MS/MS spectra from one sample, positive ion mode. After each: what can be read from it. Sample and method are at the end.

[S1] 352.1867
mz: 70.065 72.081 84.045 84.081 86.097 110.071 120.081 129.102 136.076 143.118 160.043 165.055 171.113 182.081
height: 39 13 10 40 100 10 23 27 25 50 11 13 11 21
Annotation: C17H26N3O5+; most likely C17H25N3O5 as [M+H]+. No structure assigned. RT 463 s.
Chance of each structure for C17H25N3O5 [M+H]+: Gly-Leu-Tyr, CC(C)CC(NC(=O)CN)C(=O)NC(Cc1ccc(O)cc1)C(=O)O: 14% | Gly-Ile-Tyr, CCC(C)C(NC(=O)CN)C(=O)NC(Cc1ccc(O)cc1)C(=O)O: 5% | other: 81%
Peaks: 70.065 C4H8N+ | 72.081 C4H10N+ | 84.045 C4H6NO+ | 84.081 C5H10N+ | 86.097 C5H12N+ | 110.071 C5H8N3+ | 120.081 C8H10N+ | 129.102 C6H13N2O+ | 136.076 C8H10NO+ | 143.118 C7H15N2O+ | 165.055 C9H9O3+ | 171.113 C8H15N2O2+ | 182.081 C9H12NO3+

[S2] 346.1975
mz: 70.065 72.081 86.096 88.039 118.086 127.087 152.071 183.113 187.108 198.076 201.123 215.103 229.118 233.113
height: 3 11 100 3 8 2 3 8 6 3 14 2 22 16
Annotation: C15H28N3O6+; most likely C15H27N3O6 as [M+H]+. No structure assigned. Class: Polypeptides. RT 465 s.
Chance of each structure for C15H27N3O6 [M+H]+: Ile-Asp-Val, CCC(C)C(N)C(=O)NC(CC(=O)O)C(=O)NC(C(=O)O)C(C)C: 48% | Leu-Asp-Val, CC(C)CC(N)C(=O)NC(CC(=O)O)C(=O)NC(C(=O)O)C(C)C: 17% | other: 35%
Peaks: 72.081 C4H10N+ | 86.096 C5H12N+ | 118.086 C5H12NO2+ | 183.113 C9H15N2O2+ | 187.108 C8H15N2O3+ | 201.123 C9H17N2O3+ | 229.118 C10H17N2O4+ | 233.113 C9H17N2O5+

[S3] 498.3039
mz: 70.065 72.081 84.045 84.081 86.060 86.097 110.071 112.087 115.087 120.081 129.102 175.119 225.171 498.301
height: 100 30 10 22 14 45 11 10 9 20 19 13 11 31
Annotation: Composition C22H40N7O6+; not identified further. RT 466 s.
Peaks: 70.065 C4H8N+ | 72.081 C4H10N+ | 84.045 C4H6NO+ | 84.081 C5H10N+ | 86.060 C4H8NO+ | 86.097 C5H12N+ | 110.071 C5H8N3+ | 112.087 C5H10N3+ | 115.087 C5H11N2O+ | 120.081 C8H10N+ | 129.102 C6H13N2O+ | 175.119 C6H15N4O2+ | 225.171 C11H21N4O+ | 498.301 C22H40N7O6+ (precursor)

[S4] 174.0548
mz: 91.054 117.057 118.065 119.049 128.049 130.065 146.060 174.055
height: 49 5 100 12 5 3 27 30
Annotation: Composition C10H8NO2+; not identified further. RT 469 s.
Peaks: 91.054 C7H7+ loss of C3HNO2 | 118.065 C8H8N+ loss of C2O2 | 119.049 C8H7O+ loss of C2HNO | 128.049 C9H6N+ loss of CH2O2 | 146.060 C9H8NO+ loss of CO | 174.055 C10H8NO2+ (precursor)

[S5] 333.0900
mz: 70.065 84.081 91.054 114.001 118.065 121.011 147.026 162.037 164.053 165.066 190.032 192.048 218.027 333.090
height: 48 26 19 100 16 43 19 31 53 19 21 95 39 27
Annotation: C16H17N2O4S+; most likely C16H16N2O4S as [M+H]+. No structure assigned. RT 469 s.
Chance of each structure for C16H18N2O5S [M+H-H2O]+: CC1(C)SC2C(NC(=O)C(O)c3ccccc3)C(=O)N2C1C(=O)O: 11% | other: 89%
Peaks: 70.065 C4H8N+ | 84.081 C5H10N+ | 91.054 C7H7+ | 114.001 C4H4NOS+ | 118.065 C8H8N+ | 121.011 C7H5S+ | 147.026 C9H7S+ | 162.037 C9H8NS+ | 164.053 C9H10NS+ | 165.066 C8H9N2O2+ | 190.032 C10H8NOS+ | 192.048 C10H10NOS+ | 218.027 C11H8NO2S+ | 333.090 C16H17N2O4S+ (precursor)

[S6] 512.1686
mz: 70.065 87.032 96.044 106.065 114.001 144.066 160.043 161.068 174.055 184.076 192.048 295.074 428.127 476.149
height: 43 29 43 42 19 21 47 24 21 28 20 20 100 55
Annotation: C22H30N3O9S+; most likely C22H29N3O9S as [M+H]+. No structure assigned. RT 469 s.
Chance of each structure for C22H29N3O9S [M+H]+: CC1(C)SC2C(NC(=O)C(NCC(=O)C(O)C(O)C(O)CO)c3ccccc3)C(=O)N2C1C(=O)O (in silico): 11% | CC1(C)SC2C(NC(=O)C(NC(C=O)C(O)C(O)C(O)CO)c3ccccc3)C(=O)N2C1C(=O)O (in silico): 6% | other: 83%
Peaks: 70.065 C4H8N+ | 96.044 C5H6NO+ | 106.065 C7H8N+ | 114.001 C4H4NOS+ | 144.066 C6H10NO3+ | 160.043 C6H10NO2S+ | 174.055 C10H8NO2+ | 192.048 C10H10NOS+ | 295.074 C13H15N2O4S+ | 428.127 C21H22N3O5S+ loss of CH8O4 | 476.149 C22H26N3O7S+ loss of 2 H2O

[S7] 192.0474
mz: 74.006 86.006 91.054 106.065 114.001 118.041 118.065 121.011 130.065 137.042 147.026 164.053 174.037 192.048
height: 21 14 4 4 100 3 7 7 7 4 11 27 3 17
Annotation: Composition C10H10NOS+; not identified further. RT 469 s.
Peaks: 74.006 C2H4NS+ | 86.006 C3H4NS+ | 91.054 C7H7+ | 106.065 C7H8N+ loss of C3H2OS | 114.001 C4H4NOS+ loss of C6H6 | 118.065 C8H8N+ loss of C2H2OS | 121.011 C7H5S+ loss of C3H5NO | 130.065 C9H8N+ loss of CH2OS | 137.042 C8H9S+ loss of C2HNO | 147.026 C9H7S+ loss of CH3NO | 164.053 C9H10NS+ loss of CO | 192.048 C10H10NOS+ (precursor)

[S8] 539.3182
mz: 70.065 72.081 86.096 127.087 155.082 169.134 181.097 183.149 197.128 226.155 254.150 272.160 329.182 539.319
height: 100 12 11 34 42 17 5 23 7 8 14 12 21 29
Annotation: C25H43N6O7+; most likely C25H42N6O7 as [M+H]+. No structure assigned. RT 470 s.
Peaks: 70.065 C4H8N+ | 72.081 C4H10N+ | 86.096 C5H12N+ | 127.087 C6H11N2O+ | 155.082 C7H11N2O2+ | 169.134 C9H17N2O+ | 181.097 C9H13N2O2+ | 183.149 C10H19N2O+ | 197.128 C10H17N2O2+ | 226.155 C11H20N3O2+ | 254.150 C12H20N3O3+ | 272.160 C12H22N3O4+ | 329.182 C14H25N4O5+ | 539.319 C25H43N6O7+ (precursor)

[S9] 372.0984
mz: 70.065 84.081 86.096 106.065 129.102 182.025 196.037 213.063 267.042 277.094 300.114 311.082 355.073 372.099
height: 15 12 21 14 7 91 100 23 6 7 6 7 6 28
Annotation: [M+Na]+, C16H19N3O4S, C1(=O)C(NC(=O)C(N)c2ccccc2)C2SC(C)(C)C(C(=O)O)N12, Ampicillin [level 2]. RT 470 s.
Peaks: 106.065 C7H8N+ (piece *C(N)c1ccccc1) | 196.037 C10H7NNaO2+ | 213.063 C10H10N2NaO2+ | 267.042 C9H12N2NaO4S+ | 277.094 C15H14N2NaO2+ loss of CH5NO2S | 300.114 C14H19N3NaOS+ loss of C2O3 | 311.082 C15H16N2NaO2S+ loss of CH3NO2 | 355.073 C16H16N2NaO4S+ loss of NH3 | 372.099 C16H19N3NaO4S+ (precursor)

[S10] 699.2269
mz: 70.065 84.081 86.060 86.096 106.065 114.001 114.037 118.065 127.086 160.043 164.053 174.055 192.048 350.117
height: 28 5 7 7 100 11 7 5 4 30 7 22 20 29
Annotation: Composition C32H39N6O8S2+; not identified further. RT 470 s.
Chance of each structure: CC1(C)SC(C(NC(=O)C(N)c2ccccc2)C(=O)NC(C(=O)NC2C(=O)N3C2SC(C)(C)C3C(=O)O)c2ccccc2)NC1C(=O)O as [M+H]+: 30% | Ampicillin, CC1(C)SC2C(NC(=O)C(N)c3ccccc3)C(=O)N2C1C(=O)O as [2M+H]+: 28% | other: 42%
Peaks: 70.065 C4H8N+ | 84.081 C5H10N+ | 86.060 C4H8NO+ | 86.096 C5H12N+ | 106.065 C7H8N+ | 114.001 C4H4NOS+ | 114.037 C5H8NS+ | 118.065 C8H8N+ | 127.086 C6H11N2O+ | 160.043 C6H10NO2S+ | 164.053 C9H10NS+ | 174.055 C10H8NO2+ | 192.048 C10H10NOS+

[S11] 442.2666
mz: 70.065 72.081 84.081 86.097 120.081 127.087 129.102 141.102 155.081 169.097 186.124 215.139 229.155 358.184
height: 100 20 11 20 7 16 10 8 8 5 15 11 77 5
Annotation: C20H36N5O6+; most likely C20H35N5O6 as [M+H]+. No structure assigned. RT 472 s.
Chance of each structure for C20H35N5O6 [M+H]+: CCC(C)C(NC(=O)C1CCCN1C(=O)C(NC(=O)C(N)CC(N)=O)C(C)C)C(=O)O (in silico): 10% | CC(C)CC(NC(=O)C1CCCN1C(=O)C(NC(=O)C(N)CC(N)=O)C(C)C)C(=O)O (in silico): 5% | other: 85%
Peaks: 70.065 C4H8N+ | 72.081 C4H10N+ | 84.081 C5H10N+ | 86.097 C5H12N+ | 120.081 C8H10N+ | 127.087 C6H11N2O+ | 129.102 C6H13N2O+ | 141.102 C7H13N2O+ | 155.081 C7H11N2O2+ | 169.097 C8H13N2O2+ | 186.124 C8H16N3O2+ | 215.139 C10H19N2O3+ | 229.155 C11H21N2O3+

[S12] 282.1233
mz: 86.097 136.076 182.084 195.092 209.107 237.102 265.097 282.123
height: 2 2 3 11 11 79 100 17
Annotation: Composition C16H16N3O2+; not identified further. RT 473 s.
Peaks: 195.092 C13H11N2+ loss of C3H5NO2 | 209.107 C14H13N2+ loss of C2H3NO2 | 237.102 C15H13N2O+ loss of CH3NO | 265.097 C16H13N2O2+ loss of NH3 | 282.123 C16H16N3O2+ (precursor)

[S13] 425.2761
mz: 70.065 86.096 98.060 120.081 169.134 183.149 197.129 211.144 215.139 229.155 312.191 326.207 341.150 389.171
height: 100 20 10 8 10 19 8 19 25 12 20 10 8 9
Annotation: C21H37N4O5+; most likely C21H36N4O5 as [M+H]+. No structure assigned. RT 474 s.
Chance of each structure for C21H36N4O5 [M+H]+: CCC(C)C(N)C(=O)N1CCCC1C(=O)N1CCCC1C(=O)NC(C(=O)O)C(C)C (in silico): 12% | CC(C)CC(N)C(=O)N1CCCC1C(=O)N1CCCC1C(=O)NC(C(=O)O)C(C)C (in silico): 6% | other: 82%
Peaks: 70.065 C4H8N+ | 86.096 C5H12N+ | 98.060 C5H8NO+ | 120.081 C8H10N+ | 169.134 C9H17N2O+ | 183.149 C10H19N2O+ | 197.129 C10H17N2O2+ | 211.144 C11H19N2O2+ | 215.139 C10H19N2O3+ | 229.155 C11H21N2O3+ | 312.191 C15H26N3O4+ | 326.207 C16H28N3O4+ loss of C5H9NO

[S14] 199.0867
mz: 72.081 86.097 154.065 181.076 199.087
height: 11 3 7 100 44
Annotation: C12H11N2O+; most likely C12H10N2O as [M+H]+. No structure assigned. RT 474 s.
Chance of each structure for C12H10N2O [M+H]+: OCc1nccc2c1[nH]c1ccccc12: 18% | 9H-pyrido[3,4-b]indol-3-ylmethanol, OCc1cc2c(cn1)[nH]c1ccccc12: 9% | other: 73%
Peaks: 154.065 C11H8N+ loss of CH3NO | 181.076 C12H9N2+ loss of H2O | 199.087 C12H11N2O+ (precursor)

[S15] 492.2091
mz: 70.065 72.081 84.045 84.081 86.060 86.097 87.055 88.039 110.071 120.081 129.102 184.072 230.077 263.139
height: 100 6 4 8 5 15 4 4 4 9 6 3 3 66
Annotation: Composition C22H30N5O8+; not identified further. RT 475 s.
Peaks: 70.065 C4H8N+ | 72.081 C4H10N+ | 84.081 C5H10N+ | 86.060 C4H8NO+ | 86.097 C5H12N+ | 88.039 C3H6NO2+ | 120.081 C8H10N+ | 129.102 C6H13N2O+ | 263.139 C14H19N2O3+

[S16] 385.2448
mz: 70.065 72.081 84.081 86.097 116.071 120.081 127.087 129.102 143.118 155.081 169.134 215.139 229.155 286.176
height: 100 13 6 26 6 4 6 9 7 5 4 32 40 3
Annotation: C18H33N4O5+; most likely C18H32N4O5 as [M+H]+. No structure assigned. RT 476 s.
Chance of each structure for C18H32N4O5 [M+H]+: CC(C)CC(NC(=O)C1CCCN1C(=O)CNC(=O)C(N)C(C)C)C(=O)O (in silico): 4% | CCC(C)C(NC(=O)C1CCCN1C(=O)CNC(=O)C(N)C(C)C)C(=O)O (in silico): 4% | CCC(C)C(NC(=O)C1CCCN1C(=O)C(NC(=O)CN)C(C)C)C(=O)O (in silico): 3% | other: 89%
Peaks: 70.065 C4H8N+ | 72.081 C4H10N+ | 84.081 C5H10N+ | 86.097 C5H12N+ | 116.071 C5H10NO2+ | 127.087 C6H11N2O+ | 129.102 C6H13N2O+ | 143.118 C7H15N2O+ | 155.081 C7H11N2O2+ | 215.139 C10H19N2O3+ | 229.155 C11H21N2O3+

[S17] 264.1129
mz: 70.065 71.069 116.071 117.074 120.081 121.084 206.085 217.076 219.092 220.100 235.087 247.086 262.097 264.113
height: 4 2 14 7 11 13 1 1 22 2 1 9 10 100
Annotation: Composition C16H14N3O+; not identified further. Another ion of the same compound would help confirm this. RT 477 s.
Peaks: 70.065 C4H8N+ | 120.081 C8H10N+ | 219.092 C15H11N2+ loss of CH3NO | 247.086 C16H11N2O+ loss of NH3 | 264.113 C16H14N3O+ (precursor)

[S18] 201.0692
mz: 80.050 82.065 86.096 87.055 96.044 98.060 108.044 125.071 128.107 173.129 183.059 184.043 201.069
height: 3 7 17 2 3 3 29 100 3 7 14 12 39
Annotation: Composition C8H13N2O2S+; not identified further. RT 477 s.
Peaks: 82.065 C5H8N+ | 86.096 C5H12N+ | 108.044 C6H6NO+ loss of C2H7NOS | 125.071 C6H9N2O+ loss of C2H4OS | 183.059 C8H11N2OS+ loss of H2O | 184.043 C8H10NO2S+ loss of NH3 | 201.069 C8H13N2O2S+ (precursor)

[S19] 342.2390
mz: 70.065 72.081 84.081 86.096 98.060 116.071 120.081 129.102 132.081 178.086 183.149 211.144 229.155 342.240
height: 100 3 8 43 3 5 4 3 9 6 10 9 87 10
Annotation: Putatively diprotin A (C17H31N3O4, [M+H]+): CCC(C)C(N)C(=O)N1CCCC1C(=O)NC(C(=O)O)C(C)CC No standard was run, so an isomer is possible. RT 479 s.
Peaks: 70.065 C4H8N+ | 86.096 C5H12N+ | 98.060 C5H8NO+ | 183.149 C10H19N2O+ | 211.144 C11H19N2O2+ | 229.155 C11H21N2O3+ | 342.240 C17H32N3O4+ (precursor)

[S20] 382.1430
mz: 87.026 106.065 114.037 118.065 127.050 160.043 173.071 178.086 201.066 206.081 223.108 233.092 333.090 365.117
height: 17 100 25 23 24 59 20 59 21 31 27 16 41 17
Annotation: C17H24N3O5S+; most likely C17H23N3O5S as [M+H]+. No structure assigned. RT 481 s.
Chance of each structure for C17H23N3O5S [M+H]+: COC(=O)C(NC(=O)C(N)c1ccccc1)C1NC(C(=O)O)C(C)(C)S1 (in silico): 14% | other: 86%
Peaks: 87.026 C4H7S+ | 106.065 C7H8N+ | 114.037 C5H8NS+ | 118.065 C8H8N+ | 127.050 C5H7N2O2+ | 160.043 C6H10NO2S+ | 173.071 C10H9N2O+ | 178.086 C10H12NO2+ | 201.066 C11H9N2O2+ | 206.081 C11H12NO3+ | 223.108 C11H15N2O3+ | 233.092 C12H13N2O3+ | 333.090 C16H17N2O4S+ loss of CH7NO | 365.117 C17H21N2O5S+ loss of NH3

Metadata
Acquired on: Q Exactive
Study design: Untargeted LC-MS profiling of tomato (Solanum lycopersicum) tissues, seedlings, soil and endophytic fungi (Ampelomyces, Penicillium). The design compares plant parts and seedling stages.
Run type: blank
Method: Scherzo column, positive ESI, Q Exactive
Project: Tomato Endophyte Positive Mode
